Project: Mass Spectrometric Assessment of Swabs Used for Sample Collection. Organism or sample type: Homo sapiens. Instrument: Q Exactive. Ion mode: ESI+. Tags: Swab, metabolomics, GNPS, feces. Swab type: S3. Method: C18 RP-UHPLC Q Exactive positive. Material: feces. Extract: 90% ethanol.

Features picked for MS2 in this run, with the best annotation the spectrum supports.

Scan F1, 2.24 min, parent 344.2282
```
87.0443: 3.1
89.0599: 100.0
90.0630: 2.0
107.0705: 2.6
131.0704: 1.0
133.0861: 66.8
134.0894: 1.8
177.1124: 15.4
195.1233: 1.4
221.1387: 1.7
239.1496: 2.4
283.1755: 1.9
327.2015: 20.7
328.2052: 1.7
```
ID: heptaethylene glycol, OCCOCCOCCOCCOCCOCCOCCO; C14H30O8, [M+NH4]+. No standard was run. (p = 0.96).
Peaks:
89.0599 C4H9O2+
133.0861 C6H13O3+
177.1124 C8H17O4+
327.2015 C14H31O8+ loss of NH3
Possible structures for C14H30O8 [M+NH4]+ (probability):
0.96 heptaethylene glycol, OCCOCCOCCOCCOCCOCCOCCO
0.04 none of these

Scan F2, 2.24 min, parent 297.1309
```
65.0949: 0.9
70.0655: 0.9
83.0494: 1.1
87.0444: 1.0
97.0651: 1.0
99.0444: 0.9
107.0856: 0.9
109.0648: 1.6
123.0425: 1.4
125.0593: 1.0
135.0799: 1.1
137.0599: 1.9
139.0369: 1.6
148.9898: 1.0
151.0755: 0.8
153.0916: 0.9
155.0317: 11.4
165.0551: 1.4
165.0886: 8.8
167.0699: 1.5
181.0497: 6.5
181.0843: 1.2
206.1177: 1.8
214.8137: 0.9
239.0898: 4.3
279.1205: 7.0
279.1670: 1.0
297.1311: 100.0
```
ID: Ion formula C13H22NaO6+; adduct and structure open. This ion alone may not settle the call. (p = 0.90).
Peaks:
83.0494 C5H7O+
87.0444 C4H7O2+
97.0651 C6H9O+
99.0444 C5H7O2+
107.0856 C8H11+
109.0648 C7H9O+
123.0425 C5H8NaO2+
125.0593 C7H9O2+
135.0799 C9H11O+
137.0599 C8H9O2+
139.0369 C5H8NaO3+
151.0755 C9H11O2+
153.0916 C9H13O2+
155.0317 C5H8NaO4+
165.0886 C8H14NaO2+
167.0699 C9H11O3+
181.0843 C8H14NaO3+
239.0898 C10H16NaO5+ loss of C3H6O
279.1205 C13H20NaO5+ loss of H2O
297.1311 C13H22NaO6+ (precursor)

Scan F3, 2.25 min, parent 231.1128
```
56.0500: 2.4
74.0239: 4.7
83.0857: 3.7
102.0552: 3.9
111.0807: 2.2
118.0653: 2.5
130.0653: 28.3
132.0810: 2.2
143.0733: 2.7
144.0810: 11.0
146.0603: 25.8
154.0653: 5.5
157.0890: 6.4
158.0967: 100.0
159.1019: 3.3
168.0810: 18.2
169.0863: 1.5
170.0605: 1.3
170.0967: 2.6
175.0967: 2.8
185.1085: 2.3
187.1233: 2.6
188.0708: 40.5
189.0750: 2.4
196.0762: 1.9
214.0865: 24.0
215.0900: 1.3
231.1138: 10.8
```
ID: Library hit: Tetrahydroharman-3-carboxylic acid; C13H14N2O2; [M+H]+; CC1NC(C(=O)O)Cc2c1[nH]c1ccccc21.
Peaks:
56.0500 C3H6N+
74.0239 C2H4NO2+
102.0552 C4H8NO2+
118.0653 C8H8N+
130.0653 C9H8N+ indolylmethyl (quinolinium)
132.0810 C9H10N+ loss of C4H5NO2
144.0810 C10H10N+ loss of C3H5NO2
146.0603 C9H8NO+ loss of C4H7NO
154.0653 C11H8N+ loss of C2H7NO2
158.0967 C11H12N+ loss of C2H3NO2
168.0810 C12H10N+ loss of CH5NO2
170.0605 C11H8NO+ loss of C2H7NO
170.0967 C12H12N+ loss of CH3NO2
185.1085 C12H13N2+ loss of CH2O2
187.1233 C12H15N2+ loss of CO2
188.0708 C11H10NO2+ loss of C2H5N
196.0762 C13H10NO+ loss of H2O + NH3
214.0865 C13H12NO2+ loss of NH3
231.1138 C13H15N2O2+ (precursor)

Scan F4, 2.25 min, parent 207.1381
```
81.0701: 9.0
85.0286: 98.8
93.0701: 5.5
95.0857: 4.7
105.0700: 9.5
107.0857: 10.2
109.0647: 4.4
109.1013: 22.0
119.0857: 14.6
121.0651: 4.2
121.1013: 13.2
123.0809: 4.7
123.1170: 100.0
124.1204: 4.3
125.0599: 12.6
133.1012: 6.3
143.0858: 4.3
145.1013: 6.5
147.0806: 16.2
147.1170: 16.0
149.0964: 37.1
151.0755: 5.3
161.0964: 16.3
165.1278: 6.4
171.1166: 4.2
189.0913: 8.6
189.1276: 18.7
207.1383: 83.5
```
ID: Ion formula C13H19O2+; adduct and structure open. (p = 0.99).
Peaks:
81.0701 C6H9+
85.0286 C4H5O2+
93.0701 C7H9+
95.0857 C7H11+
105.0700 C8H9+
107.0857 C8H11+
109.0647 C7H9O+ loss of C6H10O
109.1013 C8H13+ loss of C5H6O2
119.0857 C9H11+ loss of C4H8O2
121.0651 C8H9O+ loss of C5H10O
123.0809 C8H11O+ loss of C5H8O
123.1170 C9H15+ loss of C4H4O2
125.0599 C7H9O2+ loss of C6H10
133.1012 C10H13+ loss of C3H6O2
143.0858 C11H11+ loss of C2H8O2
145.1013 C11H13+ loss of C2H6O2
147.0806 C10H11O+ loss of C3H8O
147.1170 C11H15+ loss of C2H4O2
149.0964 C10H13O+ loss of C3H6O
151.0755 C9H11O2+ loss of C4H8
161.0964 C11H13O+ loss of C2H6O
165.1278 C11H17O+ loss of C2H2O
171.1166 C13H15+ loss of 2 H2O
189.1276 C13H17O+ loss of H2O
207.1383 C13H19O2+ (precursor)

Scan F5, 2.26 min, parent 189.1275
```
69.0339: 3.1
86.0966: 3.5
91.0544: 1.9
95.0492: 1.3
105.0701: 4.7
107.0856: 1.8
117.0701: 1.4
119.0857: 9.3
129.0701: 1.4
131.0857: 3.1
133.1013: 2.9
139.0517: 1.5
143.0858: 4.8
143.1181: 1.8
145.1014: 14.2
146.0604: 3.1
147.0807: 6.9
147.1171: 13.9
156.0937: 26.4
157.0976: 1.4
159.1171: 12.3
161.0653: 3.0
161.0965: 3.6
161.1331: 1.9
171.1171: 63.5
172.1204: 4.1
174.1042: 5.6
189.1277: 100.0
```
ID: Ion formula C13H17O+; adduct and structure open. (p = 1.00).
Peaks:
69.0339 C4H5O+
105.0701 C8H9+ loss of C5H8O
119.0857 C9H11+ loss of C4H6O
131.0857 C10H11+ loss of C3H6O
133.1013 C10H13+ loss of C3H4O
143.0858 C11H11+ loss of C2H6O
145.1014 C11H13+ loss of C2H4O
147.0807 C10H11O+ loss of C3H6
147.1171 C11H15+ loss of C2H2O
156.0937 C12H12+•
159.1171 C12H15+ loss of CH2O
161.0965 C11H13O+ loss of C2H4
171.1171 C13H15+ loss of H2O
189.1277 C13H17O+ (precursor)

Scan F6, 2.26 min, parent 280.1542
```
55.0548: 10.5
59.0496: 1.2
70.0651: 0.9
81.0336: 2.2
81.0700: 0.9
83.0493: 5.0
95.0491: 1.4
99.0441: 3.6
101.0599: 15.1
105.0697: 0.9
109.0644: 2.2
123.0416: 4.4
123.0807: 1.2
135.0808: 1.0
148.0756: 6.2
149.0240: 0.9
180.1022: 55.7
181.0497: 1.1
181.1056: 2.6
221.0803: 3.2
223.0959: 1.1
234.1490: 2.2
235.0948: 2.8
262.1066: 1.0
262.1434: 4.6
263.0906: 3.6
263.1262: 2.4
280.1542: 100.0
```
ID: Ion formula probably C15H22NO4+. (p = 0.74).
Peaks:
55.0548 C4H7+
83.0493 C5H7O+
99.0441 C5H7O2+
101.0599 C5H9O2+
148.0756 C9H10NO+
180.1022 C10H14NO2+
221.0803 C12H13O4+ loss of C3H9N
262.1434 C15H20NO3+ loss of H2O
280.1542 C15H22NO4+ (precursor)

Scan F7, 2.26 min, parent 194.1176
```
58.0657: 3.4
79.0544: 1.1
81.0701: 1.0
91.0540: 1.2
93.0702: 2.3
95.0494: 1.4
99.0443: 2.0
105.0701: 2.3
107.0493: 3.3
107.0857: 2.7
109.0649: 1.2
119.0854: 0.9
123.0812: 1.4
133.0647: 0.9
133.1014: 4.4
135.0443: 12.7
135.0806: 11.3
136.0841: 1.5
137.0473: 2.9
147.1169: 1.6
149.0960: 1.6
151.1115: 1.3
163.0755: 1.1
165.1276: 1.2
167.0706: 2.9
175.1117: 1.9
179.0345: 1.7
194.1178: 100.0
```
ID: Ion formula C11H16NO2+; adduct and structure open. (p = 1.00).
Peaks:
58.0657 C3H8N+
79.0544 C6H7+
81.0701 C6H9+
91.0540 C7H7+
93.0702 C7H9+
95.0494 C6H7O+ loss of C5H9NO
99.0443 C5H7O2+ loss of C6H9N
105.0701 C8H9+ loss of C3H7NO2
107.0493 C7H7O+ loss of C4H9NO
107.0857 C8H11+ loss of C3H5NO2
109.0649 C7H9O+ loss of C4H7NO
119.0854 C9H11+ loss of C2H5NO2
123.0812 C8H11O+ loss of C3H5NO
133.0647 C9H9O+ loss of C2H7NO
133.1014 C10H13+ loss of CH3NO2
135.0443 C8H7O2+ loss of C3H9N
135.0806 C9H11O+ loss of C2H5NO
149.0960 C10H13O+ loss of CH3NO
151.1115 C10H15O+ loss of HNCO
163.0755 C10H11O2+ loss of CH5N
194.1178 C11H16NO2+ (precursor)
Possible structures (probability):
0.17 3,4-Methylenedioxy-N-methylamphetamine (MDMA), CNC(C)Cc1ccc2c(c1)OCO2 as [M+H]+
0.03 2,6-dimethylchroman-4-one, Cc1ccc2c(c1)C(=O)CC(C)O2 as [M+NH4]+
0.80 none of these

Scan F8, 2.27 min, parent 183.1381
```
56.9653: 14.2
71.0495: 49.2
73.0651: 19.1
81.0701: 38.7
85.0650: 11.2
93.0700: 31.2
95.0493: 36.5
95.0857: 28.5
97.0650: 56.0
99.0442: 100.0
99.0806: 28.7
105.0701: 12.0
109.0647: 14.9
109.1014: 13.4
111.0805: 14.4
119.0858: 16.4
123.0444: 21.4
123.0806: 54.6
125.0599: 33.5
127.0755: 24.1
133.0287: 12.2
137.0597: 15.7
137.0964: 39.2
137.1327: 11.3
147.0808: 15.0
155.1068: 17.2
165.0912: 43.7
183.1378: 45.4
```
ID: Ion formula C11H19O2+; adduct and structure open. (p = 1.00).
Peaks:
71.0495 C4H7O+
73.0651 C4H9O+
81.0701 C6H9+
85.0650 C5H9O+ loss of C6H10O
93.0700 C7H9+ loss of C4H10O2
95.0493 C6H7O+ loss of C5H12O
95.0857 C7H11+ loss of C4H8O2
97.0650 C6H9O+ loss of C5H10O
99.0442 C5H7O2+ loss of C6H12
99.0806 C6H11O+ loss of C5H8O
105.0701 C8H9+ loss of C3H10O2
109.0647 C7H9O+ loss of C4H10O
109.1014 C8H13+ loss of C3H6O2
111.0805 C7H11O+ loss of C4H8O
119.0858 C9H11+ loss of C2H8O2
123.0806 C8H11O+ loss of C3H8O
125.0599 C7H9O2+ loss of C4H10
127.0755 C7H11O2+ loss of C4H8
137.0964 C9H13O+ loss of C2H6O
137.1327 C10H17+ loss of CH2O2
155.1068 C9H15O2+ loss of C2H4
183.1378 C11H19O2+ (precursor)

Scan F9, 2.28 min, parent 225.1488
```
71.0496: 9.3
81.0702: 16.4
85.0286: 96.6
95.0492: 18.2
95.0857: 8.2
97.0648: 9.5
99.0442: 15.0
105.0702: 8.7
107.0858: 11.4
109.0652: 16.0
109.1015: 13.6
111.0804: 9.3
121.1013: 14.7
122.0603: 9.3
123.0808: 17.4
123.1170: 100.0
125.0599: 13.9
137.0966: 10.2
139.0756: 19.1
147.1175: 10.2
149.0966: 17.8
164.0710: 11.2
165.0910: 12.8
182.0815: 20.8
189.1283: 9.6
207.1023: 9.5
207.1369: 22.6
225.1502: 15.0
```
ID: Ion formula C13H21O3+; adduct and structure open. (p = 1.00).
Peaks:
71.0496 C4H7O+
81.0702 C6H9+
85.0286 C4H5O2+
95.0492 C6H7O+
95.0857 C7H11+
97.0648 C6H9O+
99.0442 C5H7O2+
105.0702 C8H9+
107.0858 C8H11+
109.0652 C7H9O+
109.1015 C8H13+
111.0804 C7H11O+
123.0808 C8H11O+
123.1170 C9H15+
125.0599 C7H9O2+
137.0966 C9H13O+ loss of C4H8O2
139.0756 C8H11O2+ loss of C5H10O
147.1175 C11H15+ loss of C2H6O3
149.0966 C10H13O+ loss of C3H8O2
165.0910 C10H13O2+ loss of C3H8O
189.1283 C13H17O+ loss of 2 H2O
225.1502 C13H21O3+ (precursor)

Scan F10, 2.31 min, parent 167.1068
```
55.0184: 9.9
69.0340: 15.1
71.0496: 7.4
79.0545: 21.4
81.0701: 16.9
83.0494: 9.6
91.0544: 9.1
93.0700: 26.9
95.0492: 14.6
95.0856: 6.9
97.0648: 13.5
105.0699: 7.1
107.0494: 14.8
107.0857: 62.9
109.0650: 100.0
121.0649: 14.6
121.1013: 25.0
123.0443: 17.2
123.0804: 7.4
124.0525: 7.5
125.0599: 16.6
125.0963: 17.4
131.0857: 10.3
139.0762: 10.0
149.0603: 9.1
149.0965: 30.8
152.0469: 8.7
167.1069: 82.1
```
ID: Ion formula C10H15O2+; adduct and structure open. (p = 1.00).
Peaks:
55.0184 C3H3O+
69.0340 C4H5O+ loss of C6H10O
71.0496 C4H7O+ loss of C6H8O
79.0545 C6H7+ loss of C4H8O2
81.0701 C6H9+ loss of C4H6O2
83.0494 C5H7O+ loss of C5H8O
91.0544 C7H7+ loss of C3H8O2
93.0700 C7H9+ loss of C3H6O2
95.0492 C6H7O+ loss of C4H8O
95.0856 C7H11+ loss of C3H4O2
97.0648 C6H9O+ loss of C4H6O
105.0699 C8H9+ loss of C2H6O2
107.0494 C7H7O+ loss of C3H8O
107.0857 C8H11+ loss of C2H4O2
109.0650 C7H9O+ loss of C3H6O
121.0649 C8H9O+ loss of C2H6O
123.0443 C7H7O2+ loss of C3H8
123.0804 C8H11O+ loss of C2H4O
125.0599 C7H9O2+ loss of C3H6
131.0857 C10H11+ loss of 2 H2O
139.0762 C8H11O2+ loss of C2H4
149.0965 C10H13O+ loss of H2O
167.1069 C10H15O2+ (precursor)

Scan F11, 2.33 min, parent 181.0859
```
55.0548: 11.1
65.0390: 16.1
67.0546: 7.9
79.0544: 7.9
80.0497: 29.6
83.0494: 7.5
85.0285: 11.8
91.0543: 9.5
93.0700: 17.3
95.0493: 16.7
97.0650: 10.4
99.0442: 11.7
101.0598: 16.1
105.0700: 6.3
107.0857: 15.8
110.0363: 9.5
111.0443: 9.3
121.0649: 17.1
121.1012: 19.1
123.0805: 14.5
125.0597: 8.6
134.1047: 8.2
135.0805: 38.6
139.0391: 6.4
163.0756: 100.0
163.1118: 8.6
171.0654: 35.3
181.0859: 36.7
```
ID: Ion formula C10H13O3+; adduct and structure open. (p = 1.00).
Peaks:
55.0548 C4H7+
65.0390 C5H5+
67.0546 C5H7+
79.0544 C6H7+
83.0494 C5H7O+ loss of C5H6O2
85.0285 C4H5O2+ loss of C6H8O
91.0543 C7H7+ loss of C3H6O3
93.0700 C7H9+ loss of C3H4O3
95.0493 C6H7O+ loss of C4H6O2
97.0650 C6H9O+ loss of C4H4O2
99.0442 C5H7O2+ loss of C5H6O
101.0598 C5H9O2+ loss of C5H4O
105.0700 C8H9+ loss of C2H4O3
107.0857 C8H11+ loss of C2H2O3
111.0443 C6H7O2+ loss of C4H6O
121.0649 C8H9O+ loss of C2H4O2
123.0805 C8H11O+ loss of C2H2O2
125.0597 C7H9O2+ loss of C3H4O
135.0805 C9H11O+ loss of CH2O2
139.0391 C7H7O3+ loss of C3H6
163.0756 C10H11O2+ loss of H2O
181.0859 C10H13O3+ (precursor)

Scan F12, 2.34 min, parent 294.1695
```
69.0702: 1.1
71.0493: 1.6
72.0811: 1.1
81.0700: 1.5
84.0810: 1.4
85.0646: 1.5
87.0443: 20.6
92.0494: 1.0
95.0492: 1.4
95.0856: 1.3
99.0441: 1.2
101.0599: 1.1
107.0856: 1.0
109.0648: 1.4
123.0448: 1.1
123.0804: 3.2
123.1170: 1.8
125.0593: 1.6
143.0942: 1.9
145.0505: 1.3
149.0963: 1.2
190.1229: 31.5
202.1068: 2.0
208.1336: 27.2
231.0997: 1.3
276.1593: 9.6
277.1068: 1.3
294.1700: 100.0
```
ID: Ion formula C16H24NO4+; adduct and structure open. (p = 0.98).
Peaks:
71.0493 C4H7O+
81.0700 C6H9+
84.0810 C5H10N+
85.0646 C5H9O+
87.0443 C4H7O2+
95.0492 C6H7O+
95.0856 C7H11+
109.0648 C7H9O+
123.0804 C8H11O+
123.1170 C9H15+
125.0593 C7H9O2+
145.0505 C6H9O4+
190.1229 C12H16NO+
202.1068 C9H16NO4+ loss of C7H8
208.1336 C12H18NO2+ loss of C4H6O2
276.1593 C16H22NO3+ loss of H2O
294.1700 C16H24NO4+ (precursor)

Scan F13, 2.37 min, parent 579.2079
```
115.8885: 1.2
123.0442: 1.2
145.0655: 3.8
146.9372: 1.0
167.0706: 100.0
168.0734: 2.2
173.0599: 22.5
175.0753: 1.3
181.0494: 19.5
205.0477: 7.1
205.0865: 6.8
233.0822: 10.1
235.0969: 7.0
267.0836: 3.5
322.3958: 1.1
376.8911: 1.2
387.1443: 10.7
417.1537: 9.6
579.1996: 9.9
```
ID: Ion formula C28H35O13+; adduct and structure open. (p = 1.00).
Peaks:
167.0706 C9H11O3+
173.0599 C11H9O2+
181.0494 C9H9O4+
205.0865 C12H13O3+
235.0969 C13H15O4+
387.1443 C21H23O7+
417.1537 C22H25O8+
Possible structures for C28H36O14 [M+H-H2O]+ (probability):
0.15 COc1cc(C2OCC3(OC4OC(CO)C(O)C(O)C4O)C(c4cc(OC)c(O)c(OC)c4)OCC23)cc(OC)c1O
0.85 none of these

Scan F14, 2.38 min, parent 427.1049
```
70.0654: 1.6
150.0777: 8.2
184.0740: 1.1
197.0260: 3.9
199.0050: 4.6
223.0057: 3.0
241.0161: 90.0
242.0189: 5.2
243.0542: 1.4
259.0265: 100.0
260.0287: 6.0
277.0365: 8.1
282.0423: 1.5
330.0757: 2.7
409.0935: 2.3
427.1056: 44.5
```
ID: C15H17ClFN8O4+ fits the precursor and fragments; [M+H]+ of C15H16ClFN8O4. Structure not assigned.
Peaks:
150.0777 C6H8N5+
427.1056 C15H17ClFN8O4+ (precursor)

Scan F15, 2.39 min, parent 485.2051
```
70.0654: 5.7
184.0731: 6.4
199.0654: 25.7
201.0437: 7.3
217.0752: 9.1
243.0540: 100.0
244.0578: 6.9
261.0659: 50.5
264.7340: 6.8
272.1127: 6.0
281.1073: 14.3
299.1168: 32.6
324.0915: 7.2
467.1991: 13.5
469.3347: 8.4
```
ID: No confident match or formula.

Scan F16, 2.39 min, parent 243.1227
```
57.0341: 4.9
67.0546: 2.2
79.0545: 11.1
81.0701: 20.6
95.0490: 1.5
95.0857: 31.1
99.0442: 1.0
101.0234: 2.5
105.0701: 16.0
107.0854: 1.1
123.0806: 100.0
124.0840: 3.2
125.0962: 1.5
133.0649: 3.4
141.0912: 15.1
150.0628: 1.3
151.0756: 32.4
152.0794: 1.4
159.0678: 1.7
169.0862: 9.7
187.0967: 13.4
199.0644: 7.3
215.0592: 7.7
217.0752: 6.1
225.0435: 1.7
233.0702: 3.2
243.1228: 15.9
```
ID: Ion formula C12H19O5+; adduct and structure open. (p = 0.99).
Peaks:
57.0341 C3H5O+
79.0545 C6H7+
81.0701 C6H9+
95.0857 C7H11+
105.0701 C8H9+
123.0806 C8H11O+
141.0912 C8H13O2+
151.0756 C9H11O2+ loss of C3H8O3
169.0862 C9H13O3+ loss of C3H6O2
187.0967 C9H15O4+ loss of C3H4O
243.1228 C12H19O5+ (precursor)

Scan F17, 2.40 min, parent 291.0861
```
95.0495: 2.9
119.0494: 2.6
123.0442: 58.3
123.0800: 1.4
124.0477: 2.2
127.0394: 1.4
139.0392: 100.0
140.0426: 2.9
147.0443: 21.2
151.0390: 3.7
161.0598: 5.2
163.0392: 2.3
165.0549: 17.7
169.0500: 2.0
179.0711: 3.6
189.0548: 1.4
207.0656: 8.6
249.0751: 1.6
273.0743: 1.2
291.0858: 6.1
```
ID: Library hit: epicatechin; C15H14O6; [M+H]+; Oc1cc(O)c2c(c1)OC(c1ccc(O)c(O)c1)C(O)C2. The spectrum does not separate it from 3`,4,4`,5,7-Pentahydroxyflavan (Oc1cc(O)c2c(c1)OC(c1ccc(O)c(O)c1)CC2O).
Peaks:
95.0495 C6H7O+
119.0494 C8H7O+
123.0442 C7H7O2+
139.0392 C7H7O3+
147.0443 C9H7O2+
151.0390 C8H7O3+
161.0598 C10H9O2+
163.0392 C9H7O3+
165.0549 C9H9O3+
169.0500 C8H9O4+
179.0711 C10H11O3+
189.0548 C11H9O3+
207.0656 C11H11O4+ loss of C4H4O2
249.0751 C13H13O5+ loss of C2H2O
291.0858 C15H15O6+ (precursor)

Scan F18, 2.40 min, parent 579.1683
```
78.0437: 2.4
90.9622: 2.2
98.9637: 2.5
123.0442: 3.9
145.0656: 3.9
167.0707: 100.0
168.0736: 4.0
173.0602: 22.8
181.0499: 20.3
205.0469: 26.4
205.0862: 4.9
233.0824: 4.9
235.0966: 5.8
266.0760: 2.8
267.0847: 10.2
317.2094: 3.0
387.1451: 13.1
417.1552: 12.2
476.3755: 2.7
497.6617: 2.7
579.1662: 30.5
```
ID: Ion C25H32NaO14+, likely [M+Na]+ of C25H32O14; structure open. (p = 0.94).
Peaks:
167.0707 C9H11O3+
173.0602 C11H9O2+
181.0499 C9H9O4+
205.0469 C9H10NaO4+
205.0862 C12H13O3+
235.0966 C13H15O4+
267.0847 C11H16NaO6+
387.1451 C21H23O7+
417.1552 C22H25O8+
579.1662 C25H32NaO14+ (precursor)

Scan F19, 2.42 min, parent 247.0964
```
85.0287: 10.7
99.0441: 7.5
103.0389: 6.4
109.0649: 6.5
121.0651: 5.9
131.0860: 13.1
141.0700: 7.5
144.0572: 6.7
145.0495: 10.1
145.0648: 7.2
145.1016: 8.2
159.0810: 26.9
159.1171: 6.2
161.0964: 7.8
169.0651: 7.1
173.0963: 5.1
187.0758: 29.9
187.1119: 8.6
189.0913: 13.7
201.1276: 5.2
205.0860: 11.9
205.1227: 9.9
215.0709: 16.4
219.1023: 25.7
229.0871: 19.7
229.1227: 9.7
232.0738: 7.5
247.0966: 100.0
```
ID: Ion formula C14H15O4+; adduct and structure open. (p = 0.99).
Peaks:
85.0287 C4H5O2+
99.0441 C5H7O2+
103.0389 C4H7O3+
109.0649 C7H9O+
121.0651 C8H9O+
131.0860 C10H11+
141.0700 C11H9+
144.0572 C10H8O+•
145.0495 C6H9O4+
145.0648 C10H9O+
145.1016 C11H13+
159.0810 C11H11O+ loss of C3H4O3
159.1171 C12H15+ loss of C2O4
161.0964 C11H13O+ loss of C3H2O3
169.0651 C12H9O+ loss of C2H6O3
173.0963 C12H13O+ loss of C2H2O3
187.0758 C12H11O2+ loss of C2H4O2
189.0913 C12H13O2+ loss of C2H2O2
205.0860 C12H13O3+ loss of C2H2O
215.0709 C13H11O3+ loss of CH4O
219.1023 C13H15O3+ loss of CO
229.0871 C14H13O3+ loss of H2O
232.0738 C13H12O4+•
247.0966 C14H15O4+ (precursor)

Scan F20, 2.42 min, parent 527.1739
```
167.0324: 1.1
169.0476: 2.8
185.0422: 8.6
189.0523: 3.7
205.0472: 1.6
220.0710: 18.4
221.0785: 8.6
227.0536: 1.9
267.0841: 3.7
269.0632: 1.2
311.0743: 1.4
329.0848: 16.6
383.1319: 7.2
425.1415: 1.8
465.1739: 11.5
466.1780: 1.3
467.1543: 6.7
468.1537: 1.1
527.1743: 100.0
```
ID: Ion C22H32NaO13+, likely [M+Na]+ of C22H32O13; structure open. (p = 0.99).
Peaks:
167.0324 C6H8NaO4+
169.0476 C6H10NaO4+
185.0422 C6H10NaO5+
189.0523 C9H10NaO3+
205.0472 C9H10NaO4+
220.0710 C10H13NaO4+•
221.0785 C10H14NaO4+
227.0536 C8H12NaO6+
267.0841 C11H16NaO6+
269.0632 C10H14NaO7+
311.0743 C12H16NaO8+
329.0848 C12H18NaO9+
383.1319 C16H24NaO9+
425.1415 C18H26NaO10+
465.1739 C21H30NaO10+ loss of CH2O3
527.1743 C22H32NaO13+ (precursor)
Possible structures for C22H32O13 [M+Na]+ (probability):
0.10 COc1cc(CCO)cc(OC)c1OC1OC(COC(=O)CC(C)(O)CC(=O)O)C(O)C(O)C1O (in silico)
0.04 COc1cc(CC(O)CO)ccc1OC1OC(COC(=O)CC(C)(O)CC(=O)O)C(O)C(O)C1O (in silico)
0.86 none of these

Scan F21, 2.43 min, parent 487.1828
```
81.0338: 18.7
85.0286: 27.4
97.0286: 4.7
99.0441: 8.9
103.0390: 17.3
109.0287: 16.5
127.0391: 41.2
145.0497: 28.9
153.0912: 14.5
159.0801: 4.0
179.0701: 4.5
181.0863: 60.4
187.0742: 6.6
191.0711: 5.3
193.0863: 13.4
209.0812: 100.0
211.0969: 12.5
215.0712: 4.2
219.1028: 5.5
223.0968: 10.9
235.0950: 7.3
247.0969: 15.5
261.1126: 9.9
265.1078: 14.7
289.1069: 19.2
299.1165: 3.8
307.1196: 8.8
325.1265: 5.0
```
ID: Ion formula C22H31O12+; adduct and structure open. (p = 0.98).
Peaks:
81.0338 C5H5O+
85.0286 C4H5O2+
97.0286 C5H5O2+
99.0441 C5H7O2+
103.0390 C4H7O3+
109.0287 C6H5O2+
127.0391 C6H7O3+
145.0497 C6H9O4+
153.0912 C9H13O2+
159.0801 C11H11O+
179.0701 C10H11O3+
181.0863 C10H13O3+
191.0711 C11H11O3+
193.0863 C11H13O3+
209.0812 C11H13O4+
211.0969 C11H15O4+
215.0712 C13H11O3+
223.0968 C12H15O4+
247.0969 C14H15O4+
261.1126 C15H17O4+
265.1078 C14H17O5+
289.1069 C16H17O5+

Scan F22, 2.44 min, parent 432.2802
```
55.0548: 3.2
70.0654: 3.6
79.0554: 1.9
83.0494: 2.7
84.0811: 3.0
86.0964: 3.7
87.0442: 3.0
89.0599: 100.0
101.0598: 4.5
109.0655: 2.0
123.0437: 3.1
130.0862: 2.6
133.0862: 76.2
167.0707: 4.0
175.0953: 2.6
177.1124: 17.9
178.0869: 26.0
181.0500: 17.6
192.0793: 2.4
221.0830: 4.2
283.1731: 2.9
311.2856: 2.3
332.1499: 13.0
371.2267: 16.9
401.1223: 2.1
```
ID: Ion formula C18H42NO10+; adduct and structure open. (p = 1.00).
Peaks:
89.0599 C4H9O2+
101.0598 C5H9O2+
133.0862 C6H13O3+
177.1124 C8H17O4+
178.0869 C10H12NO2+
181.0500 C9H9O4+
371.2267 C16H35O9+ loss of C2H7NO
